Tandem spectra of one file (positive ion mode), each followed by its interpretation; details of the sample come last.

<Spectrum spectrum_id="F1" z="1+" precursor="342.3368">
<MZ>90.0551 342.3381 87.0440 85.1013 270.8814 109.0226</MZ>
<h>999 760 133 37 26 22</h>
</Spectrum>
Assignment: Composition C21H44NO2+; not identified further. Confidence 1.00. Retention time: 7.4 min.
Peak assignments: 342.3381 C21H44NO2+ (precursor); 90.0551 C3H8NO2+; 87.0440 C4H7O2+

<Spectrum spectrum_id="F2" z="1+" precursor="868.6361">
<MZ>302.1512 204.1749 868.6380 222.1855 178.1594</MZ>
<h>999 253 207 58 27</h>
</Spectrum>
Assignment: Unknown. Retention time: 7.4 min.

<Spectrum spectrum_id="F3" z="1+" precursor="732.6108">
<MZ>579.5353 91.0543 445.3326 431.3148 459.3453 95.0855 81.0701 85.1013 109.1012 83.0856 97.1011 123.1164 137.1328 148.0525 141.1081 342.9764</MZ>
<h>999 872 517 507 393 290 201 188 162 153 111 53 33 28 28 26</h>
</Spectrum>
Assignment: Ion C45H82NO6+, likely [M+NH4]+ of C45H78O6; structure open. Likely class: Glycerolipids. Confidence 0.96. Retention time: 7.5 min.
Peak assignments: 579.5353 C37H71O4+; 459.3453 C29H47O4+; 445.3326 C28H45O4+; 431.3148 C27H43O4+; 123.1164 C9H15+; 109.1012 C8H13+; 97.1011 C7H13+; 95.0855 C7H11+; 91.0543 C7H7+; 85.1013 C6H13+; 83.0856 C6H11+; 81.0701 C6H9+

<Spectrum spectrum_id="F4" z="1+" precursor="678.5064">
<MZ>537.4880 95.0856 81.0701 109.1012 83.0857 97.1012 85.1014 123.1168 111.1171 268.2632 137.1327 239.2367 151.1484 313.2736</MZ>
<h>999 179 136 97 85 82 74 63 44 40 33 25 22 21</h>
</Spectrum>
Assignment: [M+H]+ of PE 31:0, C36H72NO8P (rule-based lipid annotation). Retention time: 7.7 min.
Peak assignments: 537.4880 C34H65O4+; 123.1168 C9H15+; 111.1171 C8H15+; 109.1012 C8H13+; 97.1012 C7H13+; 95.0856 C7H11+; 85.1014 C6H13+; 83.0857 C6H11+; 81.0701 C6H9+

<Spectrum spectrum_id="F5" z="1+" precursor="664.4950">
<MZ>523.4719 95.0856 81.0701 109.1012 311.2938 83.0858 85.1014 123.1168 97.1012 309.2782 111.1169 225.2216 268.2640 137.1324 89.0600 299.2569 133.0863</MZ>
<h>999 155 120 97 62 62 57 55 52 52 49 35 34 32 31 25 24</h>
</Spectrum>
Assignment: Level 3: PE 30:0 | C35H70NO8P | [M+H]+. Retention time: 7.7 min.
Peak assignments: 523.4719 C33H63O4+; 311.2938 C20H39O2+; 309.2782 C20H37O2+; 123.1168 C9H15+; 111.1169 C8H15+; 109.1012 C8H13+; 97.1012 C7H13+; 95.0856 C7H11+; 85.1014 C6H13+; 83.0858 C6H11+; 81.0701 C6H9+

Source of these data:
Organism or sample type: Amycolatopsis
Acquired on: Q-Exactive
Study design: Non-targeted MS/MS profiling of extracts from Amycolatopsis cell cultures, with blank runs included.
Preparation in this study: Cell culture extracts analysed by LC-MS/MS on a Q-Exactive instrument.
Sample metadata: material: cell culture extract; method: Q-Exactive LC-MS/MS
Dataset: Amycolatopsis Extracts
Keywords: Amycolatopsis, LC-MS/MS, extracts
